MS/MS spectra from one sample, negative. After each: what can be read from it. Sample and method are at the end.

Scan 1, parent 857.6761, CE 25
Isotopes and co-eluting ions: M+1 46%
top, 50-100%:
797.656 [C46H90N2O6P- (loss of C2H4O2)]
mid, 4-15%:
78.958 168.042 [C4H11NO4P-] 301.224
low, 0-4%:
259.307 271.317 276.784 291.899 303.231 304.234 305.250 346.128 350.119 394.124 642.166
Annotation: Lipid: SM 42:2;O2 (C47H93N2O6P, [M+HCOO]-). Observed at 21.0 min.

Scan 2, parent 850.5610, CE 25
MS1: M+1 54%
top, 50-100%:
255.233 [C16H31O2-] 327.233 [C22H31O2-] 790.539 [C45H77NO8P- (loss of C2H4O2)]
high, 15-50%:
283.242 [C21H31-]
mid, 4-15%:
279.232 [C18H31O2-] 301.220 303.232 [C20H31O2-] 480.309 [C23H47NO7P-]
low, 0-4%:
102.134 168.042 322.053 423.846 430.727 462.299 568.866
Annotation: Level 3: PC 16:0_22:6 | C46H80NO8P | [M+HCOO]-. Observed at 21.0 min.

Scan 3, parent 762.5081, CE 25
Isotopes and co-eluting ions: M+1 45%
top, 50-100%:
255.233 [C16H31O2-] 327.233 [C22H31O2-] 762.510 [C43H73NO8P- (precursor)]
high, 15-50%:
283.242 [C21H31-] 452.277 [C21H43NO7P-]
mid, 4-15%:
99.862 112.984 140.012 [C2H7NO4P-] 144.905 185.806 187.880 228.932 229.194 279.292 672.583
Annotation: PE 16:0_22:6, C43H74NO8P, [M-H]-; phosphatidylethanolamine by its class-specific fragments. Observed at 21.1 min.

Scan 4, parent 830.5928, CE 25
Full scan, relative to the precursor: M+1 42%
top, 50-100%:
279.233 [C18H31O2-] 770.569 [C43H81NO8P- (loss of C2H4O2)]
high, 15-50%:
283.265 [C18H35O2-]
mid, 4-15%:
255.234 [C16H31O2-] 281.246
low, 0-4%:
78.049 132.093 152.078 155.119 168.049 301.236 347.667 409.462 485.108 608.802 762.507
Annotation: Level 3: PC 18:0_18:2 | C44H84NO8P | [M+HCOO]-. Chain lengths come from the fragments; sn-positions and double-bond positions are open. Observed at 21.0 min.

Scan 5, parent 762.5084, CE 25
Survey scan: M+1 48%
top, 50-100%:
255.233 [C16H31O2-] 327.232 [C22H31O2-] 762.508 [C43H73NO8P- (precursor)]
high, 15-50%:
112.984 283.242 [C21H31-] 301.232 452.278 [C21H43NO7P-]
mid, 4-15%:
104.856 140.010 144.914 196.039 [C5H11NO5P-] 229.196 [C17H25-] 301.195 467.514
Annotation: Level 3: PE 16:0_22:6 | C43H74NO8P | [M-H]-. Chain lengths come from the fragments; sn-positions and double-bond positions are open. Observed at 21.0 min.

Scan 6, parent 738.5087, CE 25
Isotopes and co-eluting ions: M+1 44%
top, 50-100%:
303.233 [C20H31O2-]
high, 15-50%:
255.233 [C16H31O2-] 279.233 [C18H31O2-] 301.211 738.508 [C41H73NO8P- (precursor)]
mid, 4-15%:
101.909 110.942
Annotation: Likely formula C41H74NO8P ([M-H]-, ion C41H73NO8P-). Likely class: Glycerophospholipids. Observed at 21.0 min.

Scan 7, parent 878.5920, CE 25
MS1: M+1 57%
top, 50-100%:
283.267 327.232 [C22H31O2-] 818.570 [C47H81NO8P- (loss of C2H4O2)]
high, 15-50%:
301.202 [C16H29O5-] 301.243
mid, 4-15%:
107.963 495.208
Annotation: Lipid PC 40:6 (C48H84NO8P, [M+HCOO]-); chains and positions are not fixed. Observed at 21.0 min.

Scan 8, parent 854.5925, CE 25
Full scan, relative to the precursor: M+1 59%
top, 50-100%:
303.233 [C20H31O2-] 794.571 [C45H81NO8P- (loss of C2H4O2)]
high, 15-50%:
283.264 [C18H35O2-]
mid, 4-15%:
110.931 150.071 259.242 [C19H31-] 301.228 508.341 [C25H51NO7P-]
Annotation: PC 18:0_20:4, C46H84NO8P, [M+HCOO]-; phosphatidylcholine by its class-specific fragments. Double-bond positions are not determined. Observed at 21.1 min.

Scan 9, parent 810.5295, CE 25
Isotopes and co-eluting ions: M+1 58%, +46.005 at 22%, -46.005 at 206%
top, 50-100%:
279.232 [C18H31O2-] 283.264 [C18H35O2-] 301.205 [C19H27NO2-•] 419.254 723.497 [C41H72O8P- (loss of C3H5NO2)]
high, 15-50%:
152.994 301.247 364.981 754.860
Annotation: Ion formula C44H77NO10P-; adduct and structure open. Likely class: Glycerophospholipids. Observed at 21.0 min.

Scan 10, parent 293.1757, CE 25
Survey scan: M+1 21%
top, 50-100%:
221.154 [C14H21O2- (loss of C3H4O2)] 236.105 [C13H16O4-•]
high, 15-50%:
220.146 [C14H20O2-•] 293.177 [C17H25O4- (precursor)]
mid, 4-15%:
127.838 168.052 185.831 193.159 [C13H21O- (loss of C4H4O3)] 249.186 [C16H25O2- (loss of CO2)]
low, 0-4%:
236.084
Annotation: Ion formula C17H25O4-; adduct and structure open. Observed at 21.1 min.

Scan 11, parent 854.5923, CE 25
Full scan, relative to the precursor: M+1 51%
top, 50-100%:
303.232 [C20H31O2-] 794.570 [C45H81NO8P- (loss of C2H4O2)]
high, 15-50%:
283.265 [C18H35O2-]
mid, 4-15%:
255.233 [C16H31O2-] 259.243 [C19H31-] 508.340 [C25H51NO7P-]
low, 0-4%:
252.768 592.013 812.802
Annotation: Fragments are those of a phosphatidylcholine. Mass fits PC 18:0_20:4, C46H84NO8P, as [M+HCOO]-. Chain lengths come from the fragments; sn-positions and double-bond positions are open. Observed at 21.0 min.

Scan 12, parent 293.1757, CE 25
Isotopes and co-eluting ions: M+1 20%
top, 50-100%:
221.154 [C14H21O2- (loss of C3H4O2)] 236.105 [C13H16O4-•]
high, 15-50%:
293.177 [C17H25O4- (precursor)]
mid, 4-15%:
193.159 [C13H21O- (loss of C4H4O3)] 220.146 [C14H20O2-•] 229.181 249.185 [C16H25O2- (loss of CO2)]
low, 0-4%:
110.947 259.317 271.971
Annotation: Ion formula C17H25O4-; adduct and structure open. Observed at 21.0 min.

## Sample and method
Species: Mus musculus
Acquired on: Thermo Q Exactive Plus Orbitrap
Preparation in this study: Liver lipids extracted by MTBE/methanol/water, dried under nitrogen; reversed-phase C18 UPLC; Q Exactive Plus, positive and negative ESI, MS1 200-1800, HCD MS2; LipidSearch identification.
Sample: treatment: 24 h fasting, no NAC; material: liver; genotype: wild type; method: negative mode, reversed phase C18; chromatography: Reversed phase; ACQUITY UPLC CSH C18 (100 x 2.1mm,1.7um)
Data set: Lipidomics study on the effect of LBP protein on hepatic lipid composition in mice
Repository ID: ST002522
